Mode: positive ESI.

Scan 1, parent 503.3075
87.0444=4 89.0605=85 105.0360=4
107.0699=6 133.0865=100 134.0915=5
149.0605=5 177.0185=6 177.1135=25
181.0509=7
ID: Neutral formula C22H46O12 ([M+H]+); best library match undecaethylene glycol, SMILES OCCOCCOCCOCCOCCOCCOCCOCCOCCOCCOCCO. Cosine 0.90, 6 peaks. tR 193 s.

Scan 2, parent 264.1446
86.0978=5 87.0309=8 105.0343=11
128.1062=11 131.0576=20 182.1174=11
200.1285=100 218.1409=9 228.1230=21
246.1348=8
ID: Ion C11H22NO6+, likely [M+H]+ of C11H21NO6; structure open. Estimated probability 0.97. tR 26 s.
Structure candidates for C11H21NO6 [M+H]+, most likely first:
  CC(C)CC(NCC(=O)C(O)C(O)CO)C(=O)O, p=0.19
  CC(C)CC(NCC1(O)OCC(O)C1O)C(=O)O (in silico), p=0.16
  not listed, p=0.65

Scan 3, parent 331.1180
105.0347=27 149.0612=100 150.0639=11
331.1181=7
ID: Ion C18H19O6+, likely [M+H]+ of C18H18O6; structure open. Estimated probability 0.94. tR 287 s.
Structure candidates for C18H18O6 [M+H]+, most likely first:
  O=C(OCCOOCCOC(=O)c1ccccc1)c1ccccc1 (in silico), p=0.11
  O=C(OCCOCCOC(=O)c1ccccc1O)c1ccccc1 (in silico), p=0.04
  not listed, p=0.85

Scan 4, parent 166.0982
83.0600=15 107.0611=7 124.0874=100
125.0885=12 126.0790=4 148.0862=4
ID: Ion C8H12N3O+, likely [M+H]+ of C8H11N3O; structure open. Estimated probability 0.95. tR 729 s.
Structure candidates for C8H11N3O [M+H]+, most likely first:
  N-(4,6-dimethylpyrimidin-2-yl)acetamide, CC(=O)Nc1nc(C)cc(C)n1, p=0.05
  N-(2,5-dimethylpyrimidin-4-yl)acetamide, CC(=O)Nc1nc(C)ncc1C (in silico), p=0.05
  not listed, p=0.90

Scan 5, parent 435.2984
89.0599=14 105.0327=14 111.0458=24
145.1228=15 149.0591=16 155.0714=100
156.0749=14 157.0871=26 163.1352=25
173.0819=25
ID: Tentative composition C22H43O8+. Another ion of the same compound would help confirm this. Estimated probability 0.89. tR 400 s.

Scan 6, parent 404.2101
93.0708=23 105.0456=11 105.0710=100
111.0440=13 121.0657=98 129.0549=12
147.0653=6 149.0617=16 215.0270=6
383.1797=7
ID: Ion C22H30NO6+, likely [M+NH4]+ of C22H26O6; structure open. Estimated probability 0.93. tR 321 s.
Structure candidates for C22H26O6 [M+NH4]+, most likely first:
  Cc1ccc(C2OC3COC(c4ccc(C)cc4)OC3C(C(O)CO)O2)cc1, p=0.47
  Cc1ccc(C2OCC(C(O)C(O)C3COC(c4ccc(C)cc4)O3)O2)cc1, p=0.09
  Cc1ccccc1C1OC2COC(c3ccccc3C)OC2C(C(O)CO)O1, p=0.04
  Cc1ccc(C2OCC(C3OC(c4ccc(C)cc4)OC3C(O)CO)O2)cc1, p=0.03
  not listed, p=0.37

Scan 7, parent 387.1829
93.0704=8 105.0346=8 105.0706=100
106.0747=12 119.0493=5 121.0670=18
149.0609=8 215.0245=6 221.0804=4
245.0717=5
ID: Ion C22H27O6+, likely [M+H]+ of C22H26O6; structure open. Estimated probability 0.91. tR 316 s.
Structure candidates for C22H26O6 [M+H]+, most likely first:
  Cc1ccc(C2OC3COC(c4ccc(C)cc4)OC3C(C(O)CO)O2)cc1, p=0.51
  Cc1ccc(C2OCC(C3OC(c4ccc(C)cc4)OC3C(O)CO)O2)cc1, p=0.05
  Cc1ccc(C2OCC(C(O)C(O)C3COC(c4ccc(C)cc4)O3)O2)cc1, p=0.04
  not listed, p=0.40

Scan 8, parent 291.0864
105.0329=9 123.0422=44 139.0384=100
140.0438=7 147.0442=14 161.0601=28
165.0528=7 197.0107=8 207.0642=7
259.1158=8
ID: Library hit: epicatechin; C15H14O6; [M+H]+; Oc1cc(O)c2c(c1)OC(c1ccc(O)c(O)c1)C(O)C2. Could also be 3`,4,4`,5,7-Pentahydroxyflavan (Oc1cc(O)c2c(c1)OC(c1ccc(O)c(O)c1)CC2O). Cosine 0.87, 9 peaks. tR 91 s.

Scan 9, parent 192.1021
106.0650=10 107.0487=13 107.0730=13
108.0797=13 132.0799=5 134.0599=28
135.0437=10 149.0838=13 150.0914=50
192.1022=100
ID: Composition C11H14NO2+; not identified further. Estimated probability 1.00. tR 149 s.

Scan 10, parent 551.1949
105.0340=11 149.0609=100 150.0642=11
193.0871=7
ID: Composition C30H31O10+; not identified further. Estimated probability 0.99. tR 401 s.

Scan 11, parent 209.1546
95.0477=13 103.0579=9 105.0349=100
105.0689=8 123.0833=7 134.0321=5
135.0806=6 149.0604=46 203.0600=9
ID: Composition C13H21O2+; not identified further. Estimated probability 1.00. tR 207 s.

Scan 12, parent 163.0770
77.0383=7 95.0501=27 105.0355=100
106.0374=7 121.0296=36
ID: Composition C10H11O2+; not identified further. Estimated probability 1.00. tR 309 s.
Structure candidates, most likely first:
  Allyl benzoate, C=CCOC(=O)c1ccccc1 as [M+H]+, p=0.20
  Benzoylacetone, CC(=O)CC(=O)c1ccccc1 as [M+H]+, p=0.11
  3-hydroxypropyl benzoate, O=C(OCCCO)c1ccccc1 as [M+H-H2O]+, p=0.06
  not listed, p=0.63

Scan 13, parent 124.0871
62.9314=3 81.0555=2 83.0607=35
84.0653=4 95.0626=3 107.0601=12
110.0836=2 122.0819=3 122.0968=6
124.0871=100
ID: Composition C6H10N3+; not identified further. Class: Diazines. Estimated probability 1.00. tR 733 s.

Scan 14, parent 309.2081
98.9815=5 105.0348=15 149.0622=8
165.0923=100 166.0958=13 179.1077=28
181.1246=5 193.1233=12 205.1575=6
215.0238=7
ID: Ion C18H29O4+, likely [M+H]+ of C18H28O4; structure open. Estimated probability 0.95. tR 388 s.

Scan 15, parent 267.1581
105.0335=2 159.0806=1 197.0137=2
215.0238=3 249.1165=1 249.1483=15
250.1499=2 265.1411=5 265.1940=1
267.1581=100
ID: Composition C13H24NaO4+; not identified further. May be an in-source fragment. Estimated probability 0.98. tR 201 s.

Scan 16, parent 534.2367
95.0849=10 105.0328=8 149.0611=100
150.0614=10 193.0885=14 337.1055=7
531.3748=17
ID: Ion C27H36NO10+, likely [M+NH4]+ of C27H32O10; structure open. Estimated probability 0.92. tR 389 s.
Structure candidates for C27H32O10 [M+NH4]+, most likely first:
  O=C(CCCC(=O)OCCOCCOC(=O)c1ccccc1)OCCOCCOC(=O)c1ccccc1 (in silico), p=0.20
  not listed, p=0.80

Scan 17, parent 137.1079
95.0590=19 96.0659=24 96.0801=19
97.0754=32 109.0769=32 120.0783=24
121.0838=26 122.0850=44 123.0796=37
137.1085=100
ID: Composition C8H13N2+; not identified further. Estimated probability 0.92. tR 731 s.

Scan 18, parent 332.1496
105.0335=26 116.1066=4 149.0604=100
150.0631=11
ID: C18H18O5, seen as [M+NH4]+; assigned to Diethylene glycol dibenzoate, O=C(OCCOCCOC(=O)c1ccccc1)c1ccccc1. Class: Benzene and substituted derivatives. Estimated probability 0.97. tR 174 s.
Structure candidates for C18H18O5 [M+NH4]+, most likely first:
  Diethylene glycol dibenzoate, O=C(OCCOCCOC(=O)c1ccccc1)c1ccccc1, p=0.97
  not listed, p=0.03

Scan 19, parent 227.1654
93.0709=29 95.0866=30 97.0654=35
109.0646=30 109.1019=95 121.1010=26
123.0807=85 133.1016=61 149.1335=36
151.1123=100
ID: Ion C13H23O3+, likely [M+H]+ of C13H22O3; structure open. Estimated probability 0.79. tR 204 s.

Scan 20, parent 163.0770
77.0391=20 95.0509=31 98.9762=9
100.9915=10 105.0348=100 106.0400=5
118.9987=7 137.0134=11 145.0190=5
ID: Composition C10H11O2+; not identified further. Estimated probability 0.91. tR 225 s.
Structure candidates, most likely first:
  Benzoylacetone, CC(=O)CC(=O)c1ccccc1 as [M+H]+, p=0.30
  2-hydroxypropyl benzoate, CC(O)COC(=O)c1ccccc1 as [M+H-H2O]+, p=0.05
  Allyl benzoate, C=CCOC(=O)c1ccccc1 as [M+H]+, p=0.03
  not listed, p=0.62

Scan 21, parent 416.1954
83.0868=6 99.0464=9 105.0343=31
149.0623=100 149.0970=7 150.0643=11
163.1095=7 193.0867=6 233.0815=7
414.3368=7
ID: Ion C19H30NO9+, likely [M+NH4]+ of C19H26O9; structure open. Estimated probability 0.90. tR 270 s.
Structure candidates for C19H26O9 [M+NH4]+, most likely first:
  O=C(CCC(=O)OCCOCCOC(=O)c1ccccc1)OCCOCCO (in silico), p=0.21
  not listed, p=0.79

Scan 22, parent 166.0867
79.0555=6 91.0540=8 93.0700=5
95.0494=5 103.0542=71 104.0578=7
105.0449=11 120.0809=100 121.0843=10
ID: [M+H]+, C9H11NO2, NC(Cc1ccccc1)C(=O)O, Phenylalanine [level 2]. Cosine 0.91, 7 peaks. tR 32 s.

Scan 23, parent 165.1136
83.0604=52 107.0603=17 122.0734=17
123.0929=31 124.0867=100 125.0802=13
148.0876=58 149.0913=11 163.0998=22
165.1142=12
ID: Tentative composition C8H13N4+. Estimated probability 0.81. tR 731 s.

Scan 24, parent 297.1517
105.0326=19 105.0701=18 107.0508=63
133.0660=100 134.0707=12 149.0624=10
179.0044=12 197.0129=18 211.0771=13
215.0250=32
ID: Composition C19H21O3+; not identified further. Class: Diarylheptanoids. Estimated probability 0.95. tR 249 s.

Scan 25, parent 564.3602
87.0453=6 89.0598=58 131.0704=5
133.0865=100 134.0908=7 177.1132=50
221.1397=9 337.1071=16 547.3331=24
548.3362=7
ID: Level 3: C24H50O13 | [M+NH4]+ | dodecaethylene glycol or isomer | O(CCO)CCOCCOCCOCCOCCOCCOCCOCCOCCOCCOCCO. tR 198 s.

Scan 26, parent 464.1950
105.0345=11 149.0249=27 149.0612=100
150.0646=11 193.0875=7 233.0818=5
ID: Ion C23H30NO9+, likely [M+NH4]+ of C23H26O9; structure open. Estimated probability 0.96. tR 308 s.
Structure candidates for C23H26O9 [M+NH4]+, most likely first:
  O=C(OCCOCCOC(=O)c1ccccc1C(=O)OCCOCCO)c1ccccc1 (in silico), p=0.23
  not listed, p=0.77

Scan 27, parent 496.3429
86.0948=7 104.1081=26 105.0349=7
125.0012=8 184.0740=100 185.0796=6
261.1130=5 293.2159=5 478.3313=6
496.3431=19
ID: [M+H]+ of LPC 16:0, C24H50NO7P (rule-based lipid annotation). Branching and the place of the chain on the backbone are not determined. tR 391 s.

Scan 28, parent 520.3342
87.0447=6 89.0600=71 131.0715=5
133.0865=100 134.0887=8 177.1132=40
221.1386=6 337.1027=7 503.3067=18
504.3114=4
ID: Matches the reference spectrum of undecaethylene glycol. Formula C22H46O12, ion [M+NH4]+, structure OCCOCCOCCOCCOCCOCCOCCOCCOCCOCCOCCO. tR 193 s.

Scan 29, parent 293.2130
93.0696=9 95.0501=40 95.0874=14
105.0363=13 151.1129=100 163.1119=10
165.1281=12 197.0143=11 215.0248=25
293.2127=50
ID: Composition C18H29O3+; not identified further. Estimated probability 1.00. tR 376 s.

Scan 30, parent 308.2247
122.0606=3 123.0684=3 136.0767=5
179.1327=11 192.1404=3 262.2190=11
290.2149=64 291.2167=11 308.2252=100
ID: Ion C18H30NO3+, likely [M+H]+ of C18H29NO3; structure open. Class: Pyridines and derivatives. Estimated probability 1.00. tR 254 s.

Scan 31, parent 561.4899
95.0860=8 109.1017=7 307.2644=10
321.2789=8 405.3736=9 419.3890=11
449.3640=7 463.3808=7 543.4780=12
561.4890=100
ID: Composition C36H65O4+; not identified further. Estimated probability 1.00. tR 411 s.

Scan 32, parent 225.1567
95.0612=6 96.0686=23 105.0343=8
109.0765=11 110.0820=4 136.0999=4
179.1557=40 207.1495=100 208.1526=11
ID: Ion C12H21N2O2+, likely [M+H]+ of C12H20N2O2; structure open. Estimated probability 0.99. tR 165 s.
Structure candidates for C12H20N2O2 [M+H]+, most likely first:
  8-(1-methylimidazol-2-yl)octanoic acid, Cn1ccnc1CCCCCCCC(=O)O, p=0.50
  not listed, p=0.50

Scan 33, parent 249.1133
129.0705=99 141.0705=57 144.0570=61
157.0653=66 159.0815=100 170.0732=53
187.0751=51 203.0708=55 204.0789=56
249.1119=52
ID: Composition C14H17O4+; not identified further. Estimated probability 1.00. tR 188 s.

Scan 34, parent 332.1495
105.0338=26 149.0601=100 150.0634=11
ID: C18H18O5, seen as [M+NH4]+; assigned to Diethylene glycol dibenzoate, O=C(OCCOCCOC(=O)c1ccccc1)c1ccccc1. Estimated probability 0.97. tR 5 s.
Structure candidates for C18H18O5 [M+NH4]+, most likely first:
  Diethylene glycol dibenzoate, O=C(OCCOCCOC(=O)c1ccccc1)c1ccccc1, p=0.97
  not listed, p=0.03

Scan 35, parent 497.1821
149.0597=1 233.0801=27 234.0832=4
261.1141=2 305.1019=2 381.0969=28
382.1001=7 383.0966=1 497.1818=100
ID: Ion C25H30NaO9+, likely [M+Na]+ of C25H30O9; structure open. Class: Benzene and substituted derivatives. Estimated probability 0.92. tR 340 s.

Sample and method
Source: Homo sapiens
MS platform: maXis
Preparation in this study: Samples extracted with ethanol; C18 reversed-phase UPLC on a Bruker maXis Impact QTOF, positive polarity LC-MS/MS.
Method: C18 RP-UPLC maXis Impact positive mode
Clinical group: healthy late preterm infant
Material: oral cavity swab
